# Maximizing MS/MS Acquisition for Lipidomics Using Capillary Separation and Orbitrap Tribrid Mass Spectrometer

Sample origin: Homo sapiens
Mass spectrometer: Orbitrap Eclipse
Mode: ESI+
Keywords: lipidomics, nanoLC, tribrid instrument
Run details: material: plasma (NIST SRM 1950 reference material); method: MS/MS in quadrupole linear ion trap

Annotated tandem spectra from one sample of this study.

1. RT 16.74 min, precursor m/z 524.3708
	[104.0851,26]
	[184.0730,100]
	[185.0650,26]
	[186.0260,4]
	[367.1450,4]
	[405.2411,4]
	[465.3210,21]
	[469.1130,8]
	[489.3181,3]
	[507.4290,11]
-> The ion is C26H55NO7P+.
Peak assignments: m/z 184.0730 C5H15NO4P+

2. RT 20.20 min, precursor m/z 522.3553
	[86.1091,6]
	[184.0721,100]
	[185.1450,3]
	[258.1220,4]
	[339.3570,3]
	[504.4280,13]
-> The ion is C26H53NO7P+.
Peak assignments: m/z 184.0721 C5H15NO4P+

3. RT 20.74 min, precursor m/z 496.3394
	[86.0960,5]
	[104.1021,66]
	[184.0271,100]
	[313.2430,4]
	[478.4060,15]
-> The ion is C24H51NO7P+. Class: Glycerophospholipids.
Peak assignments: m/z 86.0960 C5H12N+; m/z 184.0271 C8H9O3P+•

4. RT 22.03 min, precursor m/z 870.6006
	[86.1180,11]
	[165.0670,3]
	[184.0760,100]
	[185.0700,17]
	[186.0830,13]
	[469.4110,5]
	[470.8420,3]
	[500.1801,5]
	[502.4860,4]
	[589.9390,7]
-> The ion is C51H85NO8P+.
Peak assignments: m/z 184.0760 C12H10NO+

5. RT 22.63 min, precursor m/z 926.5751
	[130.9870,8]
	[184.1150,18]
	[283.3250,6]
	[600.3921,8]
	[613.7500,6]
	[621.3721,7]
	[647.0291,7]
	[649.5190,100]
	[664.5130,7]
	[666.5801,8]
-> [M+NH4]+ of PI 40:7, C49H81O13P (rule-based lipid annotation).
Peak assignments: m/z 621.3721 C31H58O10P+; m/z 649.5190 C43H69O4+; m/z 664.5130 C39H70NO7+
